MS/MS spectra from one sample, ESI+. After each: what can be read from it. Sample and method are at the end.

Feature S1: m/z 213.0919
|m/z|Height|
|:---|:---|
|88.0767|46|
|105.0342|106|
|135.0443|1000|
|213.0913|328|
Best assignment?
Ion formula C14H13O2+; adduct and structure open. Class: Benzene and substituted derivatives. Confidence 0.98. RT 142 s.
Fragment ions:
  105.0342: C7H5O+
  135.0443: C8H7O2+ loss of C6H6
  213.0913: C14H13O2+ precursor

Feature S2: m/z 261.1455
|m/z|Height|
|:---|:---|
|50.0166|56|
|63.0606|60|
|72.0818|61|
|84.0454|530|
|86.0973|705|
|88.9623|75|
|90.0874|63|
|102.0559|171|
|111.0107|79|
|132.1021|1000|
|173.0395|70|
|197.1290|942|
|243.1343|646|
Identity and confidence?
C11H21N2O5+; most likely C11H20N2O5 as [M+H]+. No structure assigned. Class: Carboxylic acids and derivatives. Confidence 0.97. RT 130 s.
Fragment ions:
  72.0818: C4H10N+
  84.0454: C4H6NO+
  86.0973: C5H12N+
  102.0559: C4H8NO2+
  132.1021: C6H14NO2+
  197.1290: C10H17N2O2+ loss of CH2O2 + H2O
Chance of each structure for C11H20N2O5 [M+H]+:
  0.50 Glu-Leu, CC(C)CC(NC(=O)C(N)CCC(=O)O)C(=O)O
  0.04 glutamylisoleucine, CCC(C)C(NC(=O)C(N)CCC(=O)O)C(=O)O
  0.46 other

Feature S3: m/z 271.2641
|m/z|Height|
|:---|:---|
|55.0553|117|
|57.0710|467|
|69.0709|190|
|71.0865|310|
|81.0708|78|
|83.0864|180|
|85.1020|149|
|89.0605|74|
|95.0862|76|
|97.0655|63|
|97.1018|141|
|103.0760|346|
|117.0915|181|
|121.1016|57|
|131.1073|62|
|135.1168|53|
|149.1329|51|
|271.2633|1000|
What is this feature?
C17H35O2+; most likely C17H34O2 as [M+H]+. No structure assigned. Class: Fatty Acyls. Confidence 0.99. RT 182 s.
Fragment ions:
  55.0553: C4H7+
  57.0710: C4H9+
  69.0709: C5H9+
  71.0865: C5H11+
  81.0708: C6H9+
  83.0864: C6H11+
  85.1020: C6H13+
  95.0862: C7H11+
  97.0655: C6H9O+
  97.1018: C7H13+
  103.0760: C5H11O2+
  117.0915: C6H13O2+
  121.1016: C9H13+
  131.1073: C7H15O2+
  135.1168: C10H15+
  149.1329: C11H17+
  271.2633: C17H35O2+ precursor
Chance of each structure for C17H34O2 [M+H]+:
  0.38 Methyl hexadecanoate, CCCCCCCCCCCCCCCC(=O)OC
  0.62 other

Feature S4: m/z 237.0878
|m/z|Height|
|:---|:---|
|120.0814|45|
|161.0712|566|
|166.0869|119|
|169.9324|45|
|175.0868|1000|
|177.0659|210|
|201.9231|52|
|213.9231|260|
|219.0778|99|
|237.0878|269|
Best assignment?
Ion formula C11H13N2O4+; adduct and structure open. Confidence 0.92. RT 172 s.
Fragment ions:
  120.0814: C8H10N+
  161.0712: C9H9N2O+ loss of C2H4O3
  166.0869: C9H12NO2+ loss of C2HNO2
  175.0868: C10H11N2O+ loss of CH2O3
  219.0778: C11H11N2O3+ loss of H2O
  237.0878: C11H13N2O4+ precursor

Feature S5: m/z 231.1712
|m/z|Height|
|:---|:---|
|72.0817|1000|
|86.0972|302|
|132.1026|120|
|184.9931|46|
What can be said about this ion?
C11H23N2O3+; most likely C11H22N2O3 as [M+H]+. No structure assigned. Class: Carboxylic acids and derivatives. Confidence 0.98. RT 186 s.
Fragment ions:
  72.0817: C4H10N+
  86.0972: C5H12N+
  132.1026: C6H14NO2+ loss of C5H9NO
Chance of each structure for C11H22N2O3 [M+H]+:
  0.08 Valylleucine, CC(C)CC(NC(=O)C(N)C(C)C)C(=O)O
  0.05 ValylIsoleucine, CCC(C)C(NC(=O)C(N)C(C)C)C(=O)O
  0.87 other

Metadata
Species: Streptomyces coelicolor
Mass spectrometer: Diones UltiMate 3000
Preparation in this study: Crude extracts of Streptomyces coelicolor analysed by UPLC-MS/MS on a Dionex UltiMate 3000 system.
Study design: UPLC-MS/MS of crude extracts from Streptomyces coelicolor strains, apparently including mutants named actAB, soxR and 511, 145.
Project: Streptomyces data August 2019
Repository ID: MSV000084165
